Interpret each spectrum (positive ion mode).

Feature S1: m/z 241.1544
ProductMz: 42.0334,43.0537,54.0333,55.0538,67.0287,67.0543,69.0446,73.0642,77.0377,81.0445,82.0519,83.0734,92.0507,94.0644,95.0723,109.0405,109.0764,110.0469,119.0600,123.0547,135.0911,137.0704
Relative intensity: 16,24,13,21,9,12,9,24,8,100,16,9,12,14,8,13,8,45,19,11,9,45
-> Ion C12H21N2O3+, likely [M+H]+ of C12H20N2O3; structure open. Estimated probability 0.92. tR 7.0 min.
Chance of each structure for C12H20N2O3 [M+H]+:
- CCC(C)(O)c1cnc(CC(C)C)c(=O)n1O: 23%
- Neohydroxyaspergillic Acid, CC(C)Cc1ncc(C(O)C(C)C)n(O)c1=O: 19%
- something else: 58%
Assigned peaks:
- 42.0334 C2H4N+
- 43.0537 C3H7+
- 54.0333 C3H4N+
- 55.0538 C4H7+
- 67.0287 C3H3N2+
- 67.0543 C5H7+
- 69.0446 C3H5N2+
- 73.0642 C4H9O+
- 77.0377 C6H5+
- 81.0445 C4H5N2+
- 94.0644 C6H8N+
- 109.0764 C6H9N2+
- 110.0469 C5H6N2O+•
- 119.0600 C7H7N2+
- 123.0547 C6H7N2O+
- 135.0911 C8H11N2+
- 137.0704 C7H9N2O+

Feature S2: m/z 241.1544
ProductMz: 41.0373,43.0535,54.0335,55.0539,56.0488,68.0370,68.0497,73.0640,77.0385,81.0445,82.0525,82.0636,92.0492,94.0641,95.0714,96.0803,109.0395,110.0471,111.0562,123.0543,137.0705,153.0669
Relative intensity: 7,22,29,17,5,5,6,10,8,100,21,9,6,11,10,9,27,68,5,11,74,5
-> Ion C12H21N2O3+, likely [M+H]+ of C12H20N2O3; structure open. Likely class: Diazines. Estimated probability 0.92. tR 7.0 min.
Chance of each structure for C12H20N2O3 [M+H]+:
- CCC(C)(O)c1cnc(CC(C)C)c(=O)n1O: 23%
- Neohydroxyaspergillic Acid, CC(C)Cc1ncc(C(O)C(C)C)n(O)c1=O: 19%
- something else: 58%
Assigned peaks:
- 43.0535 C3H7+
- 54.0335 C3H4N+
- 55.0539 C4H7+
- 56.0488 C3H6N+
- 68.0497 C4H6N+
- 73.0640 C4H9O+
- 77.0385 C6H5+
- 81.0445 C4H5N2+
- 92.0492 C6H6N+
- 94.0641 C6H8N+
- 96.0803 C6H10N+
- 109.0395 C5H5N2O+
- 110.0471 C5H6N2O+•
- 123.0543 C6H7N2O+
- 137.0705 C7H9N2O+

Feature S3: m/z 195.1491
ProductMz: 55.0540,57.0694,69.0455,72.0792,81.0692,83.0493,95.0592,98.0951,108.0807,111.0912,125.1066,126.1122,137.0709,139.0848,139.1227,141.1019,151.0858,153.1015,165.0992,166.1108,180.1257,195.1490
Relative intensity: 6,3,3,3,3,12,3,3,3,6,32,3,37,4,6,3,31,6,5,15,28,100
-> The ion is C11H19N2O+. Estimated probability 1.00. tR 7.0 min.
Assigned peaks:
- 55.0540 C4H7+
- 57.0694 C4H9+
- 69.0455 C3H5N2+
- 81.0692 C6H9+
- 83.0493 C5H7O+
- 95.0592 C5H7N2+
- 108.0807 C7H10N+ (loss of C4H9NO)
- 111.0912 C6H11N2+ (loss of C5H8O)
- 125.1066 C7H13N2+ (loss of C4H6O)
- 137.0709 C7H9N2O+ (loss of C4H10)
- 139.1227 C8H15N2+ (loss of C3H4O)
- 141.1019 C7H13N2O+ (loss of C4H6)
- 151.0858 C8H11N2O+ (loss of C3H8)
- 153.1015 C8H13N2O+ (loss of C3H6)
- 180.1257 C10H16N2O+•
- 195.1490 C11H19N2O+ precursor

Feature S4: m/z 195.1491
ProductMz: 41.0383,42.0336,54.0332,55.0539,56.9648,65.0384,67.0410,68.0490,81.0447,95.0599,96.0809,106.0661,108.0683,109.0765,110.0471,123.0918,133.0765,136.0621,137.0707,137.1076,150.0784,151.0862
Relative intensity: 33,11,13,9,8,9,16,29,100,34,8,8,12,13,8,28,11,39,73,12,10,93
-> The ion is C11H19N2O+. Estimated probability 0.94. tR 7.0 min.
Assigned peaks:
- 41.0383 C3H5+
- 42.0336 C2H4N+
- 54.0332 C3H4N+
- 55.0539 C4H7+
- 65.0384 C5H5+
- 68.0490 C4H6N+
- 81.0447 C4H5N2+
- 95.0599 C5H7N2+
- 96.0809 C6H10N+ (loss of C5H9NO)
- 108.0683 C6H8N2+•
- 109.0765 C6H9N2+ (loss of C5H10O)
- 123.0918 C7H11N2+ (loss of C4H8O)
- 133.0765 C8H9N2+ (loss of C3H10O)
- 137.0707 C7H9N2O+ (loss of C4H10)
- 137.1076 C8H13N2+ (loss of C3H6O)
- 151.0862 C8H11N2O+ (loss of C3H8)

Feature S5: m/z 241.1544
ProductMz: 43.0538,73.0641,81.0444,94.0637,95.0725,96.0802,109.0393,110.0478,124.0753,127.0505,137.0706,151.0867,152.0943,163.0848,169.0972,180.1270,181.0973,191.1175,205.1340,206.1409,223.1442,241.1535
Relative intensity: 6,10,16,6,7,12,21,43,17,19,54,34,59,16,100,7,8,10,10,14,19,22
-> Ion C12H21N2O3+, likely [M+H]+ of C12H20N2O3; structure open. Likely class: Diazines. Estimated probability 0.97. tR 7.0 min.
Chance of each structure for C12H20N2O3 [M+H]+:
- Neohydroxyaspergillic Acid, CC(C)Cc1ncc(C(O)C(C)C)n(O)c1=O: 19%
- CCC(C)(O)c1cnc(CC(C)C)c(=O)n1O: 16%
- something else: 65%
Assigned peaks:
- 43.0538 C3H7+
- 73.0641 C4H9O+
- 81.0444 C4H5N2+
- 96.0802 C6H10N+
- 109.0393 C5H5N2O+
- 110.0478 C5H6N2O+•
- 124.0753 C7H10NO+
- 127.0505 C5H7N2O2+
- 137.0706 C7H9N2O+
- 151.0867 C8H11N2O+ (loss of C4H10O2)
- 152.0943 C8H12N2O+•
- 169.0972 C8H13N2O2+ (loss of C4H8O)
- 181.0973 C9H13N2O2+ (loss of C3H8O)
- 191.1175 C11H15N2O+ (loss of CH6O2)
- 205.1340 C12H17N2O+ (loss of 2 H2O)
- 206.1409 C12H18N2O+•
- 223.1442 C12H19N2O2+ (loss of H2O)
- 241.1535 C12H21N2O3+ precursor

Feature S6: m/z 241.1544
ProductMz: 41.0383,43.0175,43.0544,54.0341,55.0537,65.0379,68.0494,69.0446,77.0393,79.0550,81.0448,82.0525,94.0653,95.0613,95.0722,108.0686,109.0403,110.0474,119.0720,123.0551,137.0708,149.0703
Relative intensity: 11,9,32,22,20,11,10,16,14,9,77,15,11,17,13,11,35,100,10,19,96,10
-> Ion C12H21N2O3+, likely [M+H]+ of C12H20N2O3; structure open. Estimated probability 0.92. tR 7.0 min.
Chance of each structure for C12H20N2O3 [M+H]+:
- CCC(C)(O)c1cnc(CC(C)C)c(=O)n1O: 23%
- Neohydroxyaspergillic Acid, CC(C)Cc1ncc(C(O)C(C)C)n(O)c1=O: 19%
- something else: 58%
Assigned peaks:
- 41.0383 C3H5+
- 43.0175 C2H3O+
- 43.0544 C3H7+
- 54.0341 C3H4N+
- 55.0537 C4H7+
- 65.0379 C5H5+
- 68.0494 C4H6N+
- 69.0446 C3H5N2+
- 77.0393 C6H5+
- 79.0550 C6H7+
- 81.0448 C4H5N2+
- 94.0653 C6H8N+
- 108.0686 C6H8N2+•
- 109.0403 C5H5N2O+
- 110.0474 C5H6N2O+•
- 123.0551 C6H7N2O+
- 137.0708 C7H9N2O+

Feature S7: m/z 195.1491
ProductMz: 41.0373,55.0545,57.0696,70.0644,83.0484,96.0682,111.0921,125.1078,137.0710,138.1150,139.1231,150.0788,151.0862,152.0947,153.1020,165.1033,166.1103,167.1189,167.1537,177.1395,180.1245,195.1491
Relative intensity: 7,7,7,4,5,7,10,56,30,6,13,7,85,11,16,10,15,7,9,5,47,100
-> The ion is C11H19N2O+. Estimated probability 1.00. tR 7.0 min.
Assigned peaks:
- 55.0545 C4H7+
- 57.0696 C4H9+
- 70.0644 C4H8N+
- 83.0484 C5H7O+
- 111.0921 C6H11N2+ (loss of C5H8O)
- 125.1078 C7H13N2+ (loss of C4H6O)
- 137.0710 C7H9N2O+ (loss of C4H10)
- 139.1231 C8H15N2+ (loss of C3H4O)
- 151.0862 C8H11N2O+ (loss of C3H8)
- 152.0947 C8H12N2O+•
- 153.1020 C8H13N2O+ (loss of C3H6)
- 166.1103 C9H14N2O+•
- 167.1537 C10H19N2+ (loss of CO)
- 180.1245 C10H16N2O+•
- 195.1491 C11H19N2O+ precursor

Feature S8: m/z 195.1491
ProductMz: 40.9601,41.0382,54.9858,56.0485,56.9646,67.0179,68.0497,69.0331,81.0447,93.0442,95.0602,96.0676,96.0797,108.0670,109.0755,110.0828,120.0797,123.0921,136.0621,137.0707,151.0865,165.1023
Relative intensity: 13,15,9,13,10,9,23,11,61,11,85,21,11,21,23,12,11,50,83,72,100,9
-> The ion is C11H19N2O+. Estimated probability 0.94. tR 7.0 min.
Assigned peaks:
- 41.0382 C3H5+
- 56.0485 C3H6N+
- 67.0179 C4H3O+
- 68.0497 C4H6N+
- 69.0331 C4H5O+
- 81.0447 C4H5N2+
- 93.0442 C5H5N2+
- 95.0602 C5H7N2+
- 96.0797 C6H10N+ (loss of C5H9NO)
- 108.0670 C6H8N2+•
- 109.0755 C6H9N2+ (loss of C5H10O)
- 120.0797 C8H10N+ (loss of C3H9NO)
- 123.0921 C7H11N2+ (loss of C4H8O)
- 137.0707 C7H9N2O+ (loss of C4H10)
- 151.0865 C8H11N2O+ (loss of C3H8)
- 165.1023 C9H13N2O+ (loss of C2H6)

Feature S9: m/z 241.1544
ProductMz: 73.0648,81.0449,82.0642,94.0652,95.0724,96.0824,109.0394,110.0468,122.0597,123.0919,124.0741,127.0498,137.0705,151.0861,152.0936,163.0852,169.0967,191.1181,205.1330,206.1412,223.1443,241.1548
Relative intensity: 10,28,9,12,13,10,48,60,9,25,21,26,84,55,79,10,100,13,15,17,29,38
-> Ion C12H21N2O3+, likely [M+H]+ of C12H20N2O3; structure open. Likely class: Diazines. Estimated probability 0.97. tR 7.1 min.
Chance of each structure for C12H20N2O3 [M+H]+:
- Neohydroxyaspergillic Acid, CC(C)Cc1ncc(C(O)C(C)C)n(O)c1=O: 19%
- CCC(C)(O)c1cnc(CC(C)C)c(=O)n1O: 16%
- something else: 65%
Assigned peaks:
- 73.0648 C4H9O+
- 81.0449 C4H5N2+
- 82.0642 C5H8N+
- 94.0652 C6H8N+
- 109.0394 C5H5N2O+
- 110.0468 C5H6N2O+•
- 122.0597 C7H8NO+
- 123.0919 C7H11N2+
- 127.0498 C5H7N2O2+
- 137.0705 C7H9N2O+
- 151.0861 C8H11N2O+ (loss of C4H10O2)
- 152.0936 C8H12N2O+•
- 169.0967 C8H13N2O2+ (loss of C4H8O)
- 191.1181 C11H15N2O+ (loss of CH6O2)
- 205.1330 C12H17N2O+ (loss of 2 H2O)
- 206.1412 C12H18N2O+•
- 223.1443 C12H19N2O2+ (loss of H2O)
- 241.1548 C12H21N2O3+ precursor

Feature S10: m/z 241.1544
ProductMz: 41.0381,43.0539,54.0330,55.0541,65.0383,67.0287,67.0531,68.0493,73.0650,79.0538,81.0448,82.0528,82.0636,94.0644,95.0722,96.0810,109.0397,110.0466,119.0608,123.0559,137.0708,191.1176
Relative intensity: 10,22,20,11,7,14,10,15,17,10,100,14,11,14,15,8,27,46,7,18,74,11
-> Ion C12H21N2O3+, likely [M+H]+ of C12H20N2O3; structure open. Estimated probability 0.93. tR 7.1 min.
Chance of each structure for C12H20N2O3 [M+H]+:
- CCC(C)(O)c1cnc(CC(C)C)c(=O)n1O: 23%
- Neohydroxyaspergillic Acid, CC(C)Cc1ncc(C(O)C(C)C)n(O)c1=O: 19%
- something else: 58%
Assigned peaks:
- 41.0381 C3H5+
- 43.0539 C3H7+
- 54.0330 C3H4N+
- 55.0541 C4H7+
- 65.0383 C5H5+
- 67.0287 C3H3N2+
- 67.0531 C5H7+
- 68.0493 C4H6N+
- 73.0650 C4H9O+
- 79.0538 C6H7+
- 81.0448 C4H5N2+
- 94.0644 C6H8N+
- 96.0810 C6H10N+
- 109.0397 C5H5N2O+
- 110.0466 C5H6N2O+•
- 119.0608 C7H7N2+
- 123.0559 C6H7N2O+
- 137.0708 C7H9N2O+
- 191.1176 C11H15N2O+ (loss of CH6O2)

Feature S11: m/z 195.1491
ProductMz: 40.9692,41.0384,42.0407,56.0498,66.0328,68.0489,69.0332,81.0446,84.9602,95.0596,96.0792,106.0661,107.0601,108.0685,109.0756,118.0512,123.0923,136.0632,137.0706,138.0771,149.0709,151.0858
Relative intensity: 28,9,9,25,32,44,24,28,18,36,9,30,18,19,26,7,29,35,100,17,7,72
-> The ion is C11H19N2O+. Estimated probability 0.94. tR 7.1 min.
Assigned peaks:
- 41.0384 C3H5+
- 56.0498 C3H6N+
- 66.0328 C4H4N+
- 68.0489 C4H6N+
- 69.0332 C4H5O+
- 81.0446 C4H5N2+
- 95.0596 C5H7N2+
- 107.0601 C6H7N2+ (loss of C5H12O)
- 108.0685 C6H8N2+•
- 109.0756 C6H9N2+ (loss of C5H10O)
- 123.0923 C7H11N2+ (loss of C4H8O)
- 137.0706 C7H9N2O+ (loss of C4H10)
- 151.0858 C8H11N2O+ (loss of C3H8)

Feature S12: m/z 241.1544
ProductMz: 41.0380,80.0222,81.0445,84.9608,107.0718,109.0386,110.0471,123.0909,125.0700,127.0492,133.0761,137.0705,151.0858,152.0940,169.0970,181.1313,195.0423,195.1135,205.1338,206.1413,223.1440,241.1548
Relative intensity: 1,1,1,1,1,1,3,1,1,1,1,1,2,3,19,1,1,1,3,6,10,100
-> Ion C12H21N2O3+, likely [M+H]+ of C12H20N2O3; structure open. Estimated probability 0.97. tR 7.1 min.
Chance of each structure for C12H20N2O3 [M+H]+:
- CC(C)Cc1ncc(C(O)C(C)C)[n+]([O-])c1O: 29%
- CCC(C)(O)c1cnc(CC(C)C)c(=O)n1O: 14%
- something else: 57%
Assigned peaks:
- 81.0445 C4H5N2+
- 110.0471 C5H6N2O+•
- 123.0909 C7H11N2+
- 127.0492 C5H7N2O2+
- 137.0705 C7H9N2O+
- 151.0858 C8H11N2O+ (loss of C4H10O2)
- 152.0940 C8H12N2O+•
- 169.0970 C8H13N2O2+ (loss of C4H8O)
- 205.1338 C12H17N2O+ (loss of 2 H2O)
- 206.1413 C12H18N2O+•
- 223.1440 C12H19N2O2+ (loss of H2O)
- 241.1548 C12H21N2O3+ precursor

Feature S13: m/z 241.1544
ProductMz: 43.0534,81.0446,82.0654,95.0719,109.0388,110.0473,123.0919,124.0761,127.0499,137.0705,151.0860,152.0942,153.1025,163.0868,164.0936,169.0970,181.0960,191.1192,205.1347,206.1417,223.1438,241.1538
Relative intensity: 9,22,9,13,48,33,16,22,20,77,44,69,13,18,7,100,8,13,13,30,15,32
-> Ion C12H21N2O3+, likely [M+H]+ of C12H20N2O3; structure open. Likely class: Diazines. Estimated probability 0.97. tR 7.1 min.
Chance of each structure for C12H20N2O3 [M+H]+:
- Neohydroxyaspergillic Acid, CC(C)Cc1ncc(C(O)C(C)C)n(O)c1=O: 19%
- CCC(C)(O)c1cnc(CC(C)C)c(=O)n1O: 16%
- something else: 65%
Assigned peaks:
- 43.0534 C3H7+
- 81.0446 C4H5N2+
- 82.0654 C5H8N+
- 109.0388 C5H5N2O+
- 110.0473 C5H6N2O+•
- 123.0919 C7H11N2+
- 124.0761 C7H10NO+
- 127.0499 C5H7N2O2+
- 137.0705 C7H9N2O+
- 151.0860 C8H11N2O+ (loss of C4H10O2)
- 152.0942 C8H12N2O+•
- 153.1025 C8H13N2O+ (loss of C4H8O2)
- 163.0868 C9H11N2O+ (loss of C3H10O2)
- 169.0970 C8H13N2O2+ (loss of C4H8O)
- 181.0960 C9H13N2O2+ (loss of C3H8O)
- 206.1417 C12H18N2O+•
- 223.1438 C12H19N2O2+ (loss of H2O)
- 241.1538 C12H21N2O3+ precursor

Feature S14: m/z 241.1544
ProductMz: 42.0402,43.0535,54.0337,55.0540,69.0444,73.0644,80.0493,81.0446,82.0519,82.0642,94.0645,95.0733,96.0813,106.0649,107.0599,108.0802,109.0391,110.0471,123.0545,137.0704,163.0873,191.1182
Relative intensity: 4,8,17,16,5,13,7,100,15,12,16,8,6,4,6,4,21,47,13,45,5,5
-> Ion C12H21N2O3+, likely [M+H]+ of C12H20N2O3; structure open. Estimated probability 0.93. tR 7.1 min.
Chance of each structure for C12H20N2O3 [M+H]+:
- CCC(C)(O)c1cnc(CC(C)C)c(=O)n1O: 23%
- Neohydroxyaspergillic Acid, CC(C)Cc1ncc(C(O)C(C)C)n(O)c1=O: 19%
- something else: 58%
Assigned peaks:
- 43.0535 C3H7+
- 54.0337 C3H4N+
- 55.0540 C4H7+
- 69.0444 C3H5N2+
- 73.0644 C4H9O+
- 80.0493 C5H6N+
- 81.0446 C4H5N2+
- 82.0642 C5H8N+
- 94.0645 C6H8N+
- 96.0813 C6H10N+
- 106.0649 C7H8N+
- 107.0599 C6H7N2+
- 108.0802 C7H10N+
- 109.0391 C5H5N2O+
- 110.0471 C5H6N2O+•
- 123.0545 C6H7N2O+
- 137.0704 C7H9N2O+
- 191.1182 C11H15N2O+ (loss of CH6O2)

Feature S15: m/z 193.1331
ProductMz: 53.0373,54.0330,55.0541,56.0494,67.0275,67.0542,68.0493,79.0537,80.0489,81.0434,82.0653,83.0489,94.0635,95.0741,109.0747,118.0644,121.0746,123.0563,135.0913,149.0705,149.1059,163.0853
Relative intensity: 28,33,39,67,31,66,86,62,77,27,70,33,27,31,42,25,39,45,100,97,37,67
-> The ion is C11H17N2O+. Estimated probability 0.94. tR 7.1 min.
Chance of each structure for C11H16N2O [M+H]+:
- Le-pyrrolopyrazine C, CCC(C)c1ncc2n(c1=O)CCC2: 14%
- 5-(8-azabicyclo[3.2.1]octan-2-yl)-3-methyl-1,2-oxazole, Cc1cc(C2CCC3CCC2N3)on1: 5%
- Cc1cc(CCC23CC(CN2)C3)on1: 5%
- 4-(1,3,5-trimethyl-1H-pyrazol-4-yl)cyclopent-2-enol, Cc1nn(C)c(C)c1C1C=CC(O)C1: 5%
- something else: 71%
Assigned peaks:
- 54.0330 C3H4N+
- 55.0541 C4H7+
- 56.0494 C3H6N+
- 67.0542 C5H7+
- 68.0493 C4H6N+
- 79.0537 C6H7+
- 80.0489 C5H6N+
- 82.0653 C5H8N+
- 83.0489 C5H7O+
- 118.0644 C8H8N+ (loss of C3H9NO)
- 135.0913 C8H11N2+ (loss of C3H6O)
- 149.0705 C8H9N2O+ (loss of C3H8)
- 163.0853 C9H11N2O+ (loss of C2H6)

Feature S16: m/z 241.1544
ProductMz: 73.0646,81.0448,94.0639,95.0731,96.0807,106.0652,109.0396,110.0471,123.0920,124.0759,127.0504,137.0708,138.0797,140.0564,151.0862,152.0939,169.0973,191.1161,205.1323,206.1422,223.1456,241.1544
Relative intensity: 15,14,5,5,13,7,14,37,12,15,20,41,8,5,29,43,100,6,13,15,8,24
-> Ion C12H21N2O3+, likely [M+H]+ of C12H20N2O3; structure open. Estimated probability 0.96. tR 7.1 min.
Chance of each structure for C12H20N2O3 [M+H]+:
- Neohydroxyaspergillic Acid, CC(C)Cc1ncc(C(O)C(C)C)n(O)c1=O: 19%
- CCC(C)(O)c1cnc(CC(C)C)c(=O)n1O: 16%
- something else: 65%
Assigned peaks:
- 73.0646 C4H9O+
- 81.0448 C4H5N2+
- 94.0639 C6H8N+
- 96.0807 C6H10N+
- 106.0652 C7H8N+
- 109.0396 C5H5N2O+
- 110.0471 C5H6N2O+•
- 123.0920 C7H11N2+
- 124.0759 C7H10NO+
- 127.0504 C5H7N2O2+
- 137.0708 C7H9N2O+
- 151.0862 C8H11N2O+ (loss of C4H10O2)
- 152.0939 C8H12N2O+•
- 169.0973 C8H13N2O2+ (loss of C4H8O)
- 205.1323 C12H17N2O+ (loss of 2 H2O)
- 241.1544 C12H21N2O3+ precursor

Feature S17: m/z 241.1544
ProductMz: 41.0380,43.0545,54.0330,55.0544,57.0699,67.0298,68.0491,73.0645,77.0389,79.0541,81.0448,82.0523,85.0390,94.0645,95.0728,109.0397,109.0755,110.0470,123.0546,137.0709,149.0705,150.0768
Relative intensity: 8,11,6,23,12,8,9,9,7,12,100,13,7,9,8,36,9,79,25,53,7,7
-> Ion C12H21N2O3+, likely [M+H]+ of C12H20N2O3; structure open. Likely class: Diazines. Estimated probability 0.92. tR 7.1 min.
Chance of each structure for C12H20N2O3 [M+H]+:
- CCC(C)(O)c1cnc(CC(C)C)c(=O)n1O: 23%
- Neohydroxyaspergillic Acid, CC(C)Cc1ncc(C(O)C(C)C)n(O)c1=O: 19%
- something else: 58%
Assigned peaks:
- 41.0380 C3H5+
- 43.0545 C3H7+
- 54.0330 C3H4N+
- 55.0544 C4H7+
- 57.0699 C4H9+
- 67.0298 C3H3N2+
- 68.0491 C4H6N+
- 73.0645 C4H9O+
- 77.0389 C6H5+
- 79.0541 C6H7+
- 81.0448 C4H5N2+
- 85.0390 C3H5N2O+
- 94.0645 C6H8N+
- 109.0397 C5H5N2O+
- 109.0755 C6H9N2+
- 110.0470 C5H6N2O+•
- 123.0546 C6H7N2O+
- 137.0709 C7H9N2O+

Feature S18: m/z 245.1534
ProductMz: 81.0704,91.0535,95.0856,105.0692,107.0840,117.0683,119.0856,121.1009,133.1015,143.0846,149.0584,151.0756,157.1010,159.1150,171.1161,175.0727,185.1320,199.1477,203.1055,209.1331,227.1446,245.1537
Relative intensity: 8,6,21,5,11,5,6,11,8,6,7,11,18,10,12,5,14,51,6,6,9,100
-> The ion is C16H21O2+. Possibly formed in the source. Estimated probability 1.00. tR 7.1 min.
Assigned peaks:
- 81.0704 C6H9+
- 91.0535 C7H7+
- 95.0856 C7H11+
- 105.0692 C8H9+
- 119.0856 C9H11+
- 121.1009 C9H13+
- 133.1015 C10H13+
- 143.0846 C11H11+
- 149.0584 C9H9O2+ (loss of C7H12)
- 151.0756 C9H11O2+ (loss of C7H10)
- 157.1010 C12H13+ (loss of C4H8O2)
- 171.1161 C13H15+ (loss of C3H6O2)
- 185.1320 C14H17+ (loss of C2H4O2)
- 199.1477 C15H19+ (loss of CH2O2)
- 203.1055 C13H15O2+ (loss of C3H6)
- 209.1331 C16H17+ (loss of 2 H2O)
- 245.1537 C16H21O2+ precursor

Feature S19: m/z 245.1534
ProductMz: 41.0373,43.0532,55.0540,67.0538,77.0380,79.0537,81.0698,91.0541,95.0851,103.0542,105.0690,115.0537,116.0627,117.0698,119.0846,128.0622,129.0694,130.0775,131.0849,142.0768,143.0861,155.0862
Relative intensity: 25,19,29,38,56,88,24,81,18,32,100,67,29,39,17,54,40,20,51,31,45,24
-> The ion is C16H21O2+. Possibly formed in the source. Estimated probability 1.00. tR 7.1 min.
Assigned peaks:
- 43.0532 C3H7+
- 55.0540 C4H7+
- 67.0538 C5H7+
- 77.0380 C6H5+
- 79.0537 C6H7+
- 81.0698 C6H9+
- 91.0541 C7H7+
- 95.0851 C7H11+
- 103.0542 C8H7+
- 105.0690 C8H9+
- 115.0537 C9H7+
- 116.0627 C9H8+•
- 117.0698 C9H9+
- 119.0846 C9H11+
- 128.0622 C10H8+•
- 129.0694 C10H9+
- 130.0775 C10H10+•
- 131.0849 C10H11+
- 142.0768 C11H10+•
- 143.0861 C11H11+

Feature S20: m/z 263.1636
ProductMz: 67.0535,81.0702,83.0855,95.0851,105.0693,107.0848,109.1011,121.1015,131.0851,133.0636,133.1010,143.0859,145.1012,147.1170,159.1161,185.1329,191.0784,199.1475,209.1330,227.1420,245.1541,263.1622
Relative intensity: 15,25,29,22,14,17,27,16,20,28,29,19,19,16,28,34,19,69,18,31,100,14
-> The ion is C16H23O3+. Estimated probability 1.00. tR 7.1 min.
Assigned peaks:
- 67.0535 C5H7+
- 81.0702 C6H9+
- 83.0855 C6H11+
- 95.0851 C7H11+
- 105.0693 C8H9+
- 107.0848 C8H11+
- 109.1011 C8H13+
- 121.1015 C9H13+
- 131.0851 C10H11+
- 133.0636 C9H9O+
- 133.1010 C10H13+
- 143.0859 C11H11+
- 145.1012 C11H13+
- 147.1170 C11H15+
- 159.1161 C12H15+
- 185.1329 C14H17+ (loss of C2H6O3)
- 199.1475 C15H19+ (loss of CH2O2 + H2O)
- 209.1330 C16H17+ (loss of 3 H2O)
- 227.1420 C16H19O+ (loss of 2 H2O)
- 245.1541 C16H21O2+ (loss of H2O)
- 263.1622 C16H23O3+ precursor

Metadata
Organism: Aspergillus section Flavi
Mass spectrometer: Agilent Quadrupole Time-of-Flight LC/MS
Time: 7 days
Material: agar culture plugs
Extract: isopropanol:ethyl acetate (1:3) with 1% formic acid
Medium: Czapek yeast agar (CYA)
Dataset: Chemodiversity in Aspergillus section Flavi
